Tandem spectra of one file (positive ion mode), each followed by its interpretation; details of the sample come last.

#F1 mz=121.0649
strong (>30%): 93.070 [C7H9+ (loss of CO)] 121.065 [C8H9O+ precursor] 103.054 [C8H7+ (loss of H2O)] 97.008 91.054 [C7H7+ (loss of CH2O)] 79.054 [C6H7+ (loss of C2H2O)] 105.033 [C7H5O+ (loss of CH4)]
medium (5-30%): 92.049 53.039 [C4H5+ (loss of C4H4O)] 105.070
Annotation: Ion formula C8H9O+; adduct and structure open. Possibly formed in the source. (p = 1.00). Retention 129 s.

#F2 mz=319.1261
strong (>30%): 319.127 [C14H20N2NaO5+ precursor] 301.115 [C14H18N2NaO4+ (loss of H2O)]
medium (5-30%): 86.097 [C5H12N+] 231.110 [C11H16N2NaO2+ (loss of C3H4O3)] 70.065 [C4H8N+] 232.095 [C11H15NNaO3+ (loss of C3H5NO2)]
weak (<5%): 213.099 [C11H14N2NaO+] 257.127 [C13H18N2NaO2+ (loss of CH2O3)] 156.077 84.044 [C4H6NO+]
Annotation: C14H20N2NaO5+; most likely C14H20N2O5 as [M+Na]+. No structure assigned. (p = 0.90). Retention 148 s.
Structure candidates for C14H20N2O5 [M+Na]+, most likely first: CC(=O)NC(CCCCn1c(C=O)ccc1CO)C(=O)O (in silico): 0.20; CC=CC1CC(C(=O)O)N2C(=O)CC(O)C(NC(C)=O)C12: 0.07; not listed: 0.73

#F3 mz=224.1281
strong (>30%): 178.086 [C10H12NO2+ (loss of C2H6O)] 149.096 [C10H13O+ (loss of C2H5NO2)] 121.101 [C9H13+] 206.081 224.129 [C12H18NO3+ precursor] 107.086 [C8H11+] 179.070 [C10H11O3+ (loss of C2H7N)] 79.054 [C6H7+] 76.040 [C2H6NO2+] 120.081 [C8H10N+]
Annotation: Ion formula C12H18NO3+; adduct and structure open. (p = 1.00). Retention 147 s.

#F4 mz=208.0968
strong (>30%): 108.044 [C6H6NO+] 101.060 [C5H9O2+] 180.102 [C10H14NO2+ (loss of CO)] 55.055 [C4H7+] 120.081 [C8H10N+ (loss of C3H4O3)] 208.096 [C11H14NO3+ precursor] 122.060 [C7H8NO+ (loss of C4H6O2)] 149.060 [C9H9O2+ (loss of C2H5NO)] 190.032 150.092 [C9H12NO+ (loss of C2H2O2)]
Annotation: Ion formula C11H14NO3+; adduct and structure open. (p = 0.97). Retention 145 s.

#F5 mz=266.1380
strong (>30%): 85.028 [C4H5O2+] 266.139 [C14H20NO4+ precursor]
medium (5-30%): 207.065 [C11H11O4+ (loss of C3H9N)] 72.081 [C4H10N+] 162.055 [C9H8NO2+] 105.034 [C7H5O+]
Annotation: Ion formula C14H20NO4+; adduct and structure open. (p = 1.00). Retention 121 s.

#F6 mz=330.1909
strong (>30%): 330.191 [C16H28NO6+ precursor] 85.028 [C4H5O2+] 151.075 [C9H11O2+] 123.080 [C8H11O+]
medium (5-30%): 60.081 [C3H10N+] 128.071 [C6H10NO2+] 169.086 [C9H13O3+] 86.096 [C5H12N+] 105.070 [C8H9+] 253.106 [C13H17O5+ (loss of C3H11NO)]
Annotation: Lipid: CAR 9:2;O2 (C16H27NO6, [M+H]+). The places of the oxygens and of any double bond are not determined. Retention 145 s.

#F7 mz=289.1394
strong (>30%): 86.096 [C5H12N+]
medium (5-30%): 132.102 [C6H14NO2+] 88.039 [C3H6NO2+] 243.112 70.029 [C3H4NO+] 129.103 [C6H13N2O+] 201.123 [C9H17N2O3+ (loss of C3H4O3)] 158.045 [C6H8NO4+] 130.050 [C5H8NO3+] 162.055 [C9H8NO2+]
Annotation: C12H21N2O6+; most likely C12H20N2O6 as [M+H]+. No structure assigned. (p = 0.96). Retention 126 s.

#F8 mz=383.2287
strong (>30%): 127.087 [C6H11N2O+] 70.065 [C4H8N+] 155.081 [C7H11N2O2+]
medium (5-30%): 84.081 [C5H10N+] 86.096 [C5H12N+] 229.155 [C11H21N2O3+] 207.048 72.081 [C4H10N+]
weak (<5%): 343.237 262.314
Annotation: C18H31N4O5+; most likely C18H30N4O5 as [M+H]+. No structure assigned. (p = 0.98). Retention 130 s.
Structure candidates for C18H30N4O5 [M+H]+, most likely first: CC(C)CC(NC(=O)C1CCCN1C(=O)C1CCCN1C(=O)CN)C(=O)O (in silico): 0.10; CCC(C)C(NC(=O)C1CCCN1C(=O)C1CCCN1C(=O)CN)C(=O)O (in silico): 0.06; not listed: 0.84

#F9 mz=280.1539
strong (>30%): 85.029 [C4H5O2+ acylcarnitine marker] 280.154 [C15H22NO4+ precursor]
medium (5-30%): 60.081 [C3H10N+ protonated trimethylamine] 120.011 91.054 [C7H7+ benzyl/tropylium] 221.081 [C12H13O4+ (loss of C3H9N)]
Annotation: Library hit: Phenylacetyl-carnitine; C15H22NO4; [M]+; C[N+](C)(C)CC(CC(=O)O)OC(=O)Cc1ccccc1. Retention 134 s.

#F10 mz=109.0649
strong (>30%): 81.070 [C6H9+ (loss of CO)] 109.065 [C7H9O+ precursor] 67.055 [C5H7+ (loss of C2H2O)] 79.054 [C6H7+ (loss of CH2O)]
medium (5-30%): 87.004 53.039 [C4H5+ (loss of C3H4O)] 55.055 [C4H7+ (loss of C3H2O)]
weak (<5%): 80.058 65.039 [C5H5+ (loss of C2H4O)]
Annotation: C7H9O+; most likely C7H8O as [M+H]+. No structure assigned. (p = 0.96). Retention 148 s.
Structure candidates for C7H8O [M+H]+, most likely first: 2-Allylfuran, C=CCc1ccco1: 0.06; 3-prop-2-enylfuran, C=CCc1ccoc1: 0.04; not listed: 0.90

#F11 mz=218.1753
strong (>30%): 182.154 [C11H20NO+ (loss of 2 H2O)] 200.164 [C11H22NO2+ (loss of H2O)] 86.060 [C4H8NO+]
medium (5-30%): 218.175 [C11H24NO3+ precursor] 147.117 [C11H15+ (loss of H9NO3)] 70.065 [C4H8N+] 81.070 [C6H9+] 165.127 [C11H17O+ (loss of 2 H2O + NH3)] 95.086 [C7H11+] 55.055 [C4H7+]
Annotation: C11H24NO3+; most likely C11H23NO3 as [M+H]+. No structure assigned. (p = 0.93). Retention 140 s.
Structure candidates for C11H23NO3 [M+H]+, most likely first: 11-amino-10-hydroxyundecanoic acid, NCC(O)CCCCCCCCC(=O)O: 0.19; not listed: 0.81

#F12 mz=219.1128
strong (>30%): 175.123 [C11H15N2+ (loss of CO2)] 159.117 158.096 [C11H12N+ (loss of CH3NO2)] 160.076 [C10H10NO+ (loss of C2H5NO)] 202.086 [C12H12NO2+ (loss of NH3)]
medium (5-30%): 201.127 219.114 [C12H15N2O2+ precursor] 94.065 [C6H8N+] 131.086 [C10H11+ (loss of C2H4N2O2)] 173.133
Annotation: C12H15N2O2+; most likely C12H14N2O2 as [M+H]+. No structure assigned. (p = 0.99). Retention 148 s.
Structure candidates for C12H14N2O2 [M+H]+, most likely first: 1-Methyltryptophan, Cn1cc(CC(N)C(=O)O)c2ccccc21: 0.28; 5-Methyl-DL-tryptophan, Cc1ccc2[nH]cc(CC(N)C(=O)O)c2c1: 0.08; N-Acetylserotonin, CC(=O)NCCc1c[nH]c2ccc(O)cc12: 0.04; 2-(1H-indol-3-ylmethylamino)propanoic acid, CC(NCc1c[nH]c2ccccc12)C(=O)O: 0.04; alpha-Methyl-DL-tryptophan, CC(N)(Cc1c[nH]c2ccccc12)C(=O)O: 0.04; not listed: 0.52

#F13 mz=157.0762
strong (>30%): 130.065 [C9H8N+ (loss of HCN)] 157.076 [C10H9N2+ precursor]
medium (5-30%): 115.964
weak (<5%): 131.069 125.002
Annotation: Ion formula C10H9N2+; adduct and structure open. (p = 1.00). Retention 119 s.

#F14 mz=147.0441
strong (>30%): 119.049 [C8H7O+ (loss of CO)] 147.044 [C9H7O2+ precursor] 91.054 [C7H7+ (loss of C2O2)]
medium (5-30%): 128.951
weak (<5%): 120.052
Annotation: Ion formula C9H7O2+; adduct and structure open. (p = 1.00). Retention 122 s.

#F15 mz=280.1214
strong (>30%): 120.011 [C3H6NO2S+] 85.028 [C4H5O2+]
medium (5-30%): 95.086 [C7H11+] 244.101 [C11H18NO3S+ (loss of 2 H2O)] 175.123 148.112 [C10H14N+] 84.081 [C5H10N+] 216.106 [C10H18NO2S+ (loss of CH2O2 + H2O)] 74.006 [C2H4NS+] 82.065 [C5H8N+]
Annotation: C11H22NO5S+; most likely C11H21NO5S as [M+H]+. No structure assigned. (p = 0.75). Retention 137 s.
Structure candidates for C11H21NO5S [M+H]+, most likely first: CCCCCC(O)C(SCC(N)C(=O)O)C(=O)O (in silico): 0.15; not listed: 0.85

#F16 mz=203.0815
strong (>30%): 157.076 [C10H9N2+ (loss of CH2O2)] 203.081 [C11H11N2O2+ precursor]
medium (5-30%): 130.065 [C9H8N+ (loss of C2H3NO2)] 158.079
Annotation: Ion formula C11H11N2O2+; adduct and structure open. (p = 1.00). Retention 120 s.

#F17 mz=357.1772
strong (>30%): 86.097 [C5H12N+] 84.044 [C4H6NO+] 132.102 [C6H14NO2+]
medium (5-30%): 294.146 [C14H20N3O4+ (loss of CH5NO2)] 226.082 [C9H12N3O4+] 181.061 [C8H9N2O3+] 183.113 [C9H15N2O2+] 70.065 [C4H8N+] 155.119 [C8H15N2O+] 84.081 [C5H10N+]
Annotation: C15H25N4O6+; most likely C15H24N4O6 as [M+H]+. No structure assigned. (p = 0.98). Retention 122 s.

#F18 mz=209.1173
strong (>30%): 149.060 [C9H9O2+ (loss of C3H8O)] 191.107 [C12H15O2+ (loss of H2O)] 167.070 [C9H11O3+ (loss of C3H6)] 209.116 [C12H17O3+ precursor] 149.096 [C10H13O+ (loss of C2H4O2)]
medium (5-30%): 131.086 [C10H11+ (loss of C2H6O3)] 111.044 [C6H7O2+ (loss of C6H10O)] 162.055 93.070 [C7H9+] 109.101 [C8H13+]
Annotation: Ion formula C12H17O3+; adduct and structure open. (p = 0.99). Retention 133 s.

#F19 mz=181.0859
strong (>30%): 135.080 [C9H11O+ (loss of CH2O2)] 121.065 [C8H9O+ (loss of C2H4O2)]
medium (5-30%): 93.070 [C7H9+ (loss of C3H4O3)] 116.972 163.075 [C10H11O2+ (loss of H2O)] 117.070 [C9H9+ (loss of CH2O2 + H2O)] 79.054 [C6H7+] 107.086 [C8H11+ (loss of C2H2O3)] 107.049 [C7H7O+ (loss of C3H6O2)] 181.085 [C10H13O3+ precursor]
Annotation: Ion formula probably C10H13O3+. Another ion of the same compound would help confirm this. (p = 0.88). Retention 148 s.

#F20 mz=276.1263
strong (>30%): 163.075 [C10H11O2+] 181.086 [C10H13O3+ (loss of C2H9NOS)] 135.080 [C9H11O+] 259.100 [C12H19O4S+ (loss of NH3)] 199.096 [C10H15O4+ (loss of C2H7NS)]
medium (5-30%): 93.070 [C7H9+] 121.065 [C8H9O+] 153.091 [C9H13O2+] 117.070 [C9H9+] 91.054 [C7H7+]
Annotation: C12H22NO4S+; most likely C12H18O4S as [M+NH4]+. No structure assigned. (p = 0.93). Retention 149 s.

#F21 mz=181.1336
strong (>30%): 153.139 [C9H17N2+ (loss of CO)] 181.134 [C10H17N2O+ precursor] 124.112 [C8H14N+ (loss of C2H3NO)]
medium (5-30%): 113.071 [C5H9N2O+ (loss of C5H8)] 84.081 [C5H10N+ (loss of C5H7NO)] 137.060 69.070 [C5H9+] 114.055 125.071 [C6H9N2O+ (loss of C4H8)] 118.065 [C8H8N+ (loss of C2H9NO)]
Annotation: Ion formula C10H17N2O+; adduct and structure open. (p = 1.00). Retention 140 s.

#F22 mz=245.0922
strong (>30%): 157.076 [C10H9N2+ (loss of C3H4O3)] 158.060 [C10H8NO+ (loss of C3H5NO2)] 199.086 [C12H11N2O+ (loss of CH2O2)]
medium (5-30%): 203.081 [C11H11N2O2+ (loss of C2H2O)] 175.087 [C10H11N2O+ (loss of C3H2O2)] 245.092 [C13H13N2O3+ precursor] 130.065 [C9H8N+] 165.055 [C9H9O3+ (loss of C4H4N2)] 99.044 [C5H7O2+] 85.029 [C4H5O2+]
Annotation: Ion formula C13H13N2O3+; adduct and structure open. (p = 0.99). Retention 120 s.
Structure candidates, most likely first: CC(=O)N1C(C(=O)O)CC2(O)c3ccccc3NC12 as [M+H-H2O]+: 0.30; 2-acetamido-3-(5-hydroxy-1H-indol-3-yl)propanoic acid, CC(=O)NC(Cc1c[nH]c2ccc(O)cc12)C(=O)O as [M+H-H2O]+: 0.07; 2-acetamido-3-(1H-indol-3-yl)prop-2-enoic acid, CC(=O)NC(=Cc1c[nH]c2ccccc12)C(=O)O as [M+H]+: 0.05; 2-acetamido-3-(1-hydroxyindol-3-yl)propanoic acid, CC(=O)NC(Cc1cn(O)c2ccccc12)C(=O)O as [M+H-H2O]+: 0.04; not listed: 0.54

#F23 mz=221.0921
strong (>30%): 175.087 [C10H11N2O+ (loss of CH2O2)] 158.060 [C10H8NO+ (loss of CH5NO2)]
medium (5-30%): 130.065 [C9H8N+ (loss of C2H5NO3)] 221.092 [C11H13N2O3+ precursor] 157.076 [C10H9N2+ (loss of CH2O2 + H2O)] 132.044 [C8H6NO+ (loss of C3H7NO2)]
weak (<5%): 176.090
Annotation: Ion formula C11H13N2O3+; adduct and structure open. (p = 1.00). Retention 121 s.

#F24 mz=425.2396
strong (>30%): 70.065 [C4H8N+] 213.123 [C10H17N2O3+]
medium (5-30%): 72.081 [C4H10N+] 86.097 [C5H12N+] 116.071 [C5H10NO2+] 187.107 141.102 [C7H13N2O+] 84.081 [C5H10N+] 169.097 [C8H13N2O2+] 110.071 [C5H8N3+]
Annotation: Ion formula C20H33N4O6+; adduct and structure open. (p = 0.99). Retention 135 s.

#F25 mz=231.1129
strong (>30%): 214.086 [C13H12NO2+ (loss of NH3)] 231.113 [C13H15N2O2+ precursor]
medium (5-30%): 120.081 [C8H10N+] 186.091 [C12H12NO+ (loss of CH3NO)] 206.048 84.044 [C4H6NO+] 202.086 [C12H12NO2+ (loss of CH3N)] 215.090 170.081
weak (<5%): 213.102 [C13H13N2O+ (loss of H2O)]
Annotation: C13H15N2O2+; most likely C13H14N2O2 as [M+H]+. No structure assigned. (p = 0.92). Retention 125 s.

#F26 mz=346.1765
strong (>30%): 201.123 [C9H17N2O3+] 155.118 [C8H15N2O+] 346.176 [C18H24N3O4+ precursor] 328.165 [C18H22N3O3+ (loss of H2O)] 84.081 [C5H10N+]
medium (5-30%): 128.071 [C6H10NO2+] 113.107 [C6H13N2+] 142.086 [C7H12NO2+] 96.081 [C6H10N+] 241.133 [C15H17N2O+]
Annotation: Ion formula probably C18H24N3O4+. (p = 0.70). Retention 139 s.
Structure candidates for C18H23N3O4 [M+H]+, most likely first: CC(=O)NC(CCCCNCC(=O)c1c[nH]c2ccccc12)C(=O)O (in silico): 0.16; not listed: 0.84

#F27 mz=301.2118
strong (>30%): 301.212 [C15H29N2O4+ precursor] 196.169 [C12H22NO+] 84.081 [C5H10N+] 130.086 [C6H12NO2+]
medium (5-30%): 241.191 [C13H25N2O2+ (loss of C2H4O2)] 259.201 [C13H27N2O3+ (loss of C2H2O)] 126.091 [C7H12NO+]
weak (<5%): 195.185 197.173 189.123
Annotation: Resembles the [M+H]+ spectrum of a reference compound (CCCNCCCCC(NC(C)=O)C(=O)O, m/z 231.1703); the precursor differs by +C4H6O. Formula C15H28N2O4, [M+H]+. The scaffold is a hypothesis. Retention 144 s.

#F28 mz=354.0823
strong (>30%): 178.050 [C9H8NO3+]
medium (5-30%): 354.083 [C15H16NO9+ precursor] 85.029 [C4H5O2+] 70.066 [C4H8N+]
weak (<5%): 86.097 151.039 [C8H7O3+] 73.029 [C3H5O2+]
Annotation: Ion formula C15H16NO9+; adduct and structure open. (p = 0.95). Retention 118 s.

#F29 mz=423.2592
strong (>30%): 70.065 [C4H8N+] 229.155 [C11H21N2O3+] 126.055 [C6H8NO2+] 98.060 [C5H8NO+] 326.207 [C16H28N3O4+ (loss of C5H7NO)]
medium (5-30%): 423.259 [C21H35N4O5+ precursor] 247.058 86.096 [C5H12N+] 120.081 [C8H10N+] 84.081 [C5H10N+]
Annotation: C21H35N4O5+; most likely C21H34N4O5 as [M+H]+. No structure assigned. (p = 0.96). Retention 144 s.
Structure candidates for C21H34N4O5 [M+H]+, most likely first: CC(C)CC(NC(=O)C1CCCN1C(=O)C1CCCN1C(=O)C1CCCN1)C(=O)O (in silico): 0.09; CCC(C)C(NC(=O)C1CCCN1C(=O)C1CCCN1C(=O)C1CCCN1)C(=O)O (in silico): 0.09; not listed: 0.82

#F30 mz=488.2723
strong (>30%): 86.096 [C5H12N+]
medium (5-30%): 246.145 [C10H20N3O4+] 229.118 [C10H17N2O4+] 243.134 [C11H19N2O4+] 215.139 [C10H19N2O3+] 212.092 [C10H14NO4+] 84.045 [C4H6NO+] 129.102 [C6H13N2O+] 187.108 [C8H15N2O3+] 84.081 [C5H10N+]
Annotation: C21H38N5O8+; most likely C21H37N5O8 as [M+H]+. No structure assigned. (p = 0.98). Retention 141 s.

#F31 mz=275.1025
strong (>30%): 212.071 [C13H10NO2+ (loss of CH5NO2)] 275.103 [C14H15N2O4+ precursor] 229.097 [C13H13N2O2+ (loss of CH2O2)]
medium (5-30%): 186.055 [C11H8NO2+ (loss of C3H7NO2)] 146.024 213.074 230.100
Annotation: Formula C14H14N2O4 ([M+H]+), rings plus double bonds: 9. No structure assigned. Retention 119 s.

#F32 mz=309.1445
strong (>30%): 121.065 [C8H9O+] 204.102 [C12H14NO2+] 130.050 [C5H8NO3+] 138.092 [C8H12NO+]
medium (5-30%): 221.129 [C12H17N2O2+ (loss of C3H4O3)] 84.044 [C4H6NO+] 249.124 [C13H17N2O3+ (loss of C2H4O2)] 162.055 [C9H8NO2+] 70.065 [C4H8N+] 309.144 [C15H21N2O5+ precursor]
Annotation: C15H21N2O5+; most likely C15H20N2O5 as [M+H]+. No structure assigned. Likely class: Carboxylic acids and derivatives. (p = 0.95). Retention 119 s.
Structure candidates for C15H20N2O5 [M+H]+, most likely first: CC(=O)NC(CCC(=O)NCCc1ccc(O)cc1)C(=O)O (in silico): 0.15; CC(=O)NC(CCC(=O)O)C(=O)NCCc1ccc(O)cc1: 0.09; not listed: 0.76

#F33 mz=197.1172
strong (>30%): 179.107 [C11H15O2+ (loss of H2O)] 197.117 [C11H17O3+ precursor] 135.117 [C10H15+ (loss of CH2O3)] 133.101 [C10H13+ (loss of CH2O2 + H2O)] 107.085 [C8H11+ (loss of C3H6O3)]
medium (5-30%): 161.096 [C11H13O+ (loss of 2 H2O)] 95.085 [C7H11+] 81.070 [C6H9+] 93.070 [C7H9+] 76.039
Annotation: Putatively Loliolide (C11H16O3, [M+H]+): C1(=O)C=C2C(C)(C)CC(O)CC2(C)O1. Retention 147 s.

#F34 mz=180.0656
strong (>30%): 94.065 [C6H8N+ (loss of C3H2O3)] 180.065 [C9H10NO3+ precursor]
medium (5-30%): 136.076 [C8H10NO+ (loss of CO2)] 138.055 [C7H8NO2+ (loss of C2H2O)] 162.055 [C9H8NO2+ (loss of H2O)] 105.034
weak (<5%): 95.068
Annotation: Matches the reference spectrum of 4-Acetamidobenzoic acid. Formula C9H9NO3, ion [M+H]+, structure CC(=O)Nc1ccc(C(=O)O)cc1. Retention 123 s.

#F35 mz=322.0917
strong (>30%): 174.055 [C10H8NO2+] 164.071 [C9H10NO2+] 322.092 [C15H16NO7+ precursor]
medium (5-30%): 188.071 [C11H10NO2+] 146.060 [C9H8NO+] 229.073 [C13H11NO3+•] 230.081 [C13H12NO3+ (loss of C2H4O4)] 304.081 [C15H14NO6+ (loss of H2O)] 200.070 [C12H10NO2+] 175.058
Annotation: C15H16NO7+; most likely C15H15NO7 as [M+H]+. No structure assigned. (p = 0.70). Retention 142 s.
Structure candidates for C15H17NO8 [M+H-H2O]+, most likely first: O=C(Oc1c(CO)[nH]c2ccccc12)C1OC(O)(CO)C(O)C1O: 0.07; 6-Hydroxy-5-methoxyindole glucuronide, COc1cc2cc[nH]c2cc1OC1OC(C(=O)O)C(O)C(O)C1O: 0.03; not listed: 0.90

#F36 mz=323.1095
strong (>30%): 75.027 [C3H7S+] 192.051 [C7H14NOS2+] 194.067 [C7H16NOS2+] 72.081 [C4H10N+]
medium (5-30%): 164.107 [C10H14NO+] 130.050 [C5H8NO3+] 281.098 [C10H21N2O3S2+ (loss of C2H2O)] 235.093 [C9H19N2OS2+ (loss of C3H4O3)] 76.022 [C2H6NS+] 118.032 [C4H8NOS+]
Annotation: C12H23N2O4S2+; most likely C12H22N2O4S2 as [M+H]+. No structure assigned. Likely class: Carboxylic acids and derivatives. (p = 0.96). Retention 147 s.
Structure candidates for C12H22N2O4S2 [M+H]+, most likely first: CSCCNC(=O)CC(C)SCC(NC(C)=O)C(=O)O (in silico): 0.13; not listed: 0.87

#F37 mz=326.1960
strong (>30%): 85.029 [C4H5O2+] 326.196 [C17H28NO5+ precursor] 147.080 [C10H11O+] 119.086 [C9H11+]
medium (5-30%): 60.081 [C3H10N+] 164.071 [C9H10NO2+] 223.028 91.054 [C7H7+] 70.065 [C4H8N+] 183.114
Annotation: Fragments are those of a acylcarnitine. Mass fits CAR 10:3;O, C17H27NO5, as [M+H]+. Retention 138 s.

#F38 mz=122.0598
strong (>30%): 95.049 [C6H7O+ (loss of HCN)] 122.060 [C7H8NO+ precursor] 79.054 [C6H7+ (loss of HNCO)] 105.034 [C7H5O+ (loss of NH3)] 97.008 93.070
medium (5-30%): 95.086 67.055 [C5H7+ (loss of C2HNO)] 76.022 81.070
Annotation: Ion formula C7H8NO+; adduct and structure open. (p = 1.00). Retention 127 s.

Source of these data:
Organism: Mus musculus
Acquired on: Q Exactive
Preparation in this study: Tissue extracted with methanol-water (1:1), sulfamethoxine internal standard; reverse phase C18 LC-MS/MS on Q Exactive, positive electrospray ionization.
Sex: female
Material: kidney
Extract: methanol-water (1:1)
Method: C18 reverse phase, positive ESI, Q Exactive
Data set: ABX 3D Mouse Plates 17-21
Keywords: Antibiotics, mouse models
